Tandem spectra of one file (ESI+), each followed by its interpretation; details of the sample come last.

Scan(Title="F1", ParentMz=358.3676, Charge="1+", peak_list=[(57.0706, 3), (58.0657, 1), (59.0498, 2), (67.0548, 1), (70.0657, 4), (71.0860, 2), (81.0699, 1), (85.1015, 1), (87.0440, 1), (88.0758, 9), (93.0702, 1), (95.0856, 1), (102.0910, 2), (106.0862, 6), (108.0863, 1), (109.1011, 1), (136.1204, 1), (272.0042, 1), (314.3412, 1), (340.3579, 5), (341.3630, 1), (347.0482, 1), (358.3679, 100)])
Fragment formulas: 106.0862 C4H12NO2+, 88.0758 C4H10NO+. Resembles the [M+H]+ spectrum of Lauryldiethanolamine (CCCCCCCCCCCCN(CCO)CCO, m/z 274.2741); the precursor differs by +C6H12. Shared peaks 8, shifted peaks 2. Formula C22H47NO2, [M+H]+. Treat the relationship as a lead only. It comes off at 13.4 min. CE 30.

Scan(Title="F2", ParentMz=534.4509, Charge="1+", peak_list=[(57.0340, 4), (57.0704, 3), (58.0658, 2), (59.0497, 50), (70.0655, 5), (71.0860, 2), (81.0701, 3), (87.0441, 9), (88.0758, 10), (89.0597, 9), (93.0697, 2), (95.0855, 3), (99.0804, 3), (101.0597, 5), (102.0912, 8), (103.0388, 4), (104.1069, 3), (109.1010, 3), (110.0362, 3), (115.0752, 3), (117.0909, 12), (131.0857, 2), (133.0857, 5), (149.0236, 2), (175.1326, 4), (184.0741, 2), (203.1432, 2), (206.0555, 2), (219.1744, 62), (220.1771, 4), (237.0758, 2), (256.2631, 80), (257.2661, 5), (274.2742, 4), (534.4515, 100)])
Main product ions: 256.2631 C16H34NO+, 219.1744 C15H23O+, 117.0909 C6H13O2+, 59.0497 C3H7O+. The ion is best explained as C33H60NO4+. It comes off at 13.4 min. CE 30.

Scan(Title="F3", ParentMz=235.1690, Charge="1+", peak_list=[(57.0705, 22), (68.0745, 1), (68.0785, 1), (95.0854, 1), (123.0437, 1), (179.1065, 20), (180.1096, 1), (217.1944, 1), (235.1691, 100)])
Assigned ions: 179.1065 C11H15O2+, 123.0437 C7H7O2+, 57.0705 C4H9+. Ion formula C15H23O2+; adduct and structure open. (p = 1.00). It comes off at 13.5 min. CE 30.

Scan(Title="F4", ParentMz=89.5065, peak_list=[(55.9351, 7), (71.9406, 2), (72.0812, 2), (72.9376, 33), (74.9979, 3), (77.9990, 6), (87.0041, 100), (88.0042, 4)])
No annotation. It comes off at 13.6 min. CE 30.

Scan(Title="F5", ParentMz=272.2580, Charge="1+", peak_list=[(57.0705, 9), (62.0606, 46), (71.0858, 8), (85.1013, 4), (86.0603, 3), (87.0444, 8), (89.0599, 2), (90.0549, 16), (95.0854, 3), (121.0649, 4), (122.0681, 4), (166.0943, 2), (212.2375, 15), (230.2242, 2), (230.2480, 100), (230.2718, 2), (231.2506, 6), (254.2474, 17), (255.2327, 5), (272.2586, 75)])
Fragments: 254.2474 C16H32NO+, 230.2480 C14H32NO+, 90.0549 C3H8NO2+, 62.0606 C2H8NO+. Fragments are those of a N-acylethanolamine. Mass fits NAE 14:0, C16H33NO2, as [M+H]+. The spectrum gives chain length, not branching or attachment site. It comes off at 13.6 min. CE 30.

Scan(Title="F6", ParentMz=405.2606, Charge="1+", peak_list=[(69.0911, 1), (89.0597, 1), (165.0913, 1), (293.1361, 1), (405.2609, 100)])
Assigned ions: 293.1361 C14H22NaO5+, 165.0913 C10H13O2+. Ion formula C22H38NaO5+; adduct and structure open. (p = 0.92). It comes off at 13.7 min. CE 30.

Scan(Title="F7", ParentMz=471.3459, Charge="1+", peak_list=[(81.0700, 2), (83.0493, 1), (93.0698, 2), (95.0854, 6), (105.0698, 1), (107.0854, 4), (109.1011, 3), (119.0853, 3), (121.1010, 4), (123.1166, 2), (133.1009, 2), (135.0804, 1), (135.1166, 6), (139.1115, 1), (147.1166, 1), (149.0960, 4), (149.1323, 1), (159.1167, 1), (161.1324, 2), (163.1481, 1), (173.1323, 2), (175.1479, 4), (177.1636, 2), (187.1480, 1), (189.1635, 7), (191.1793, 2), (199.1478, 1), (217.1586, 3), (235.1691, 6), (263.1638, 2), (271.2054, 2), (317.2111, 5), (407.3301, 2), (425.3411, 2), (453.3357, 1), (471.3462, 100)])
Fragment formulas: 189.1635 C14H21+, 135.1166 C10H15+. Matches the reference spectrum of enoxolone. Formula C30H46O4, ion [M+H]+, structure C1CC2(C)CCC3(C)C(=CC(=O)C4C5(C)CCC(O)C(C)(C)C5CCC43C)C2CC1(C)C(=O)O. Could also be CC1(C(=O)O)CCC2(C)CCC3(C)C(=C2C1)CC(=O)C1C2(C)CCC(O)C(C)(C)C2CCC13C. It comes off at 13.9 min. CE 30.

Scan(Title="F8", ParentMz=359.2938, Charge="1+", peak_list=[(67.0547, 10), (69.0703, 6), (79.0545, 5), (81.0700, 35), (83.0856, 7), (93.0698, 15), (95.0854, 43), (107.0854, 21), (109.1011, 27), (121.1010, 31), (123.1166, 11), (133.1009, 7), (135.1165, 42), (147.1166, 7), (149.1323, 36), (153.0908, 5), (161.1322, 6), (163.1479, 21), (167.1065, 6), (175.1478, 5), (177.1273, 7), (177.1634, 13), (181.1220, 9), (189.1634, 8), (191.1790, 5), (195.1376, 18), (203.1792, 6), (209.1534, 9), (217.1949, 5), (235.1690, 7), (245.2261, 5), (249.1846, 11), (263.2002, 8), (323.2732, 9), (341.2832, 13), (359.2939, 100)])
Fragment formulas: 149.1323 C11H17+, 135.1165 C10H15+, 95.0854 C7H11+, 81.0700 C6H9+. Putatively Lithocholic acid (C24H40O3, [M+H-H2O]+): C(CC(C)C1CCC2C3CCC4CC(O)CCC4(C)C3CCC12C)C(=O)O A positional isomer or stereoisomer could give the same spectrum. It comes off at 13.9 min. CE 30.

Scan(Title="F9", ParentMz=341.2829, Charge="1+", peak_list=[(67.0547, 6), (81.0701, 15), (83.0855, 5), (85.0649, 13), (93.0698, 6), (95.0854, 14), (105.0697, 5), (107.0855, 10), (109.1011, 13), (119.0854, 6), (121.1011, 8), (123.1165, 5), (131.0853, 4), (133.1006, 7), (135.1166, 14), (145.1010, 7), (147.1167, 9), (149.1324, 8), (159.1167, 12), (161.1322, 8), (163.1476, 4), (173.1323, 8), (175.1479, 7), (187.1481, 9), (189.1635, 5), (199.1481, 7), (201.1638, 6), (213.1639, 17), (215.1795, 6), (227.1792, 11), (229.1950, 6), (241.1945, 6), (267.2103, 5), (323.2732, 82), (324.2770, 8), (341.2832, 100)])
Assigned ions: 323.2732 C24H35+, 213.1639 C16H21+, 81.0701 C6H9+. Ion formula C24H37O+; adduct and structure open. Likely class: Steroids and steroid derivatives. (p = 1.00). It comes off at 14.0 min. CE 30.

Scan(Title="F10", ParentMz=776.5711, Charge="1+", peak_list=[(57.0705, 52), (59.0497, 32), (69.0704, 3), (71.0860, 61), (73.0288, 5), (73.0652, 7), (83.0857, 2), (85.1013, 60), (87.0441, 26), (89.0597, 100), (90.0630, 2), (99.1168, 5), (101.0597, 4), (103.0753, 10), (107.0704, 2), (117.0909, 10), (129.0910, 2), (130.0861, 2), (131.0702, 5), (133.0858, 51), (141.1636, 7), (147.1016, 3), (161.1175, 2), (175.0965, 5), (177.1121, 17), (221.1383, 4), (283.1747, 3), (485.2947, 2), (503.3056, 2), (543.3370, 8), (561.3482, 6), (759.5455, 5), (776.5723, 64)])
Assigned ions: 89.0597 C4H9O2+, 71.0860 C5H11+. Ion C38H82NO14+, likely [M+NH4]+ of C38H78O14; structure open. Likely class: Organooxygen compounds. (p = 0.90). It comes off at 14.0 min. CE 30.
Chance of each structure for C38H78O14 [M+NH4]+: CCCCCCCCCCCCOCCOCCOCCOCCOCCOCCOCCOCCOCCOCCOCCOCCOCCO 47%; other 53%

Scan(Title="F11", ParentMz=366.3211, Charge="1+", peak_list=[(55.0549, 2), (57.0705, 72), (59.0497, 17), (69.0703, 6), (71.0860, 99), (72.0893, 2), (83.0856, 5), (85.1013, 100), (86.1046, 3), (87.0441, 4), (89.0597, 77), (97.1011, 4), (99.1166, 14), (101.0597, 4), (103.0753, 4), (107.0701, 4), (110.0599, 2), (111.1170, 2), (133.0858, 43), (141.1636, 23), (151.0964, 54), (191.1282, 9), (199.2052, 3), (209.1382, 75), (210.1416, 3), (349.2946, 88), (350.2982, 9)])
Main product ions: 85.1013 C6H13+, 71.0860 C5H11+. Ion C19H44NO5+, likely [M+NH4]+ of C19H40O5; structure open. Likely class: Organooxygen compounds. (p = 0.96). It comes off at 14.1 min. CE 30.

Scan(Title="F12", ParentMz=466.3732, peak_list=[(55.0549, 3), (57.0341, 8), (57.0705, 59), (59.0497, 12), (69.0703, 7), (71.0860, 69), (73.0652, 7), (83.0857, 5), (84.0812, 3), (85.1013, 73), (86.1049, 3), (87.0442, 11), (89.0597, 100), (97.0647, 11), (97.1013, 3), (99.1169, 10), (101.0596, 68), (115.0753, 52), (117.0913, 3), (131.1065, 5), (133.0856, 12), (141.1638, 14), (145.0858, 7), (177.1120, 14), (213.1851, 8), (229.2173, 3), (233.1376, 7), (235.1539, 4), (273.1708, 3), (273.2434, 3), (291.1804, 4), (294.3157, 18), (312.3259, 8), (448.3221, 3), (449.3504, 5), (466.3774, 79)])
No confident match or formula. It comes off at 14.3 min. CE 30.

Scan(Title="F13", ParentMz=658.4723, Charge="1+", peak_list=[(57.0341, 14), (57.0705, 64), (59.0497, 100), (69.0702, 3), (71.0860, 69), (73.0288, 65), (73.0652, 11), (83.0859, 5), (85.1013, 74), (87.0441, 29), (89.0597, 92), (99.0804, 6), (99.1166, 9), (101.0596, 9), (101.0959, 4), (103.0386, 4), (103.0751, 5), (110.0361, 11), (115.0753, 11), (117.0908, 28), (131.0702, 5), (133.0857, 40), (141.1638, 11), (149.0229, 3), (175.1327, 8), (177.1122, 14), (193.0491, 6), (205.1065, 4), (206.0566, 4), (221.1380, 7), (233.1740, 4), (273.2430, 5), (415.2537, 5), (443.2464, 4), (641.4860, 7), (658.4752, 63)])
Assigned ions: 89.0597 C4H9O2+, 59.0497 C3H7O+. Ion C32H68NO12+, likely [M+NH4]+ of C32H64O12; structure open. (p = 0.94). It comes off at 14.3 min. CE 30.

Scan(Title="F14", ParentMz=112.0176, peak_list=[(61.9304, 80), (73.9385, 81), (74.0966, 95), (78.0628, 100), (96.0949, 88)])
Unknown. It comes off at 14.3 min. CE 30.

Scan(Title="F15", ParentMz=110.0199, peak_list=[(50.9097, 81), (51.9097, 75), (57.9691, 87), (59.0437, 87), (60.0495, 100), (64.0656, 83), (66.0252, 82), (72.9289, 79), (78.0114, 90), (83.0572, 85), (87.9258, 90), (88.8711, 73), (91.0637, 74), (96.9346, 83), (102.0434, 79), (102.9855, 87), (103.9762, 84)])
No confident match or formula. It comes off at 14.4 min. CE 30.

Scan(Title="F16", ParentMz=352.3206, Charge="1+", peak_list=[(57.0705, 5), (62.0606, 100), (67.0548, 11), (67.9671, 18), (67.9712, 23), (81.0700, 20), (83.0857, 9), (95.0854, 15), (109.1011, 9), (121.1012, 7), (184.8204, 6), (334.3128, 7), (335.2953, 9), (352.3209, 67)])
Assigned ions: 95.0854 C7H11+, 81.0700 C6H9+, 67.0548 C5H7+, 62.0606 C2H8NO+. Level 3: NAE 20:2 | C22H41NO2 | [M+H]+. It comes off at 14.7 min. CE 30.

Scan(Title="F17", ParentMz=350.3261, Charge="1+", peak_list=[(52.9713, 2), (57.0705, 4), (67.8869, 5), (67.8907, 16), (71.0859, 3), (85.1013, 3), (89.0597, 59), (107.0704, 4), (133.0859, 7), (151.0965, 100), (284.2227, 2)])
Fragments: 151.0965 C6H15O4+, 57.0705 C4H9+. Ion C19H44NO4+, likely [M+NH4]+ of C19H40O4; structure open. Likely class: Organooxygen compounds. (p = 0.93). It comes off at 14.7 min. CE 30.
Chance of each structure for C19H40O4 [M+NH4]+: 2-[2-(2-tridecoxyethoxy)ethoxy]ethanol, CCCCCCCCCCCCCOCCOCCOCCO 50%; 2-[2-(2-tridecan-2-yloxyethoxy)ethoxy]ethanol, CCCCCCCCCCCC(C)OCCOCCOCCO 9%; other 41%

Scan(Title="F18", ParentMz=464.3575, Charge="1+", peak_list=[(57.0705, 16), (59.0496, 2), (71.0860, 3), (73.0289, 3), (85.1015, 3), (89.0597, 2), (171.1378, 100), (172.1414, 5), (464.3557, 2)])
Fragments: 171.1378 C10H19O2+, 57.0705 C4H9+. Ion formula C24H50NO7+; adduct and structure open. (p = 1.00). It comes off at 14.8 min. CE 30.

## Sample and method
MS platform: Thermo Scientific Q Exactive Plus
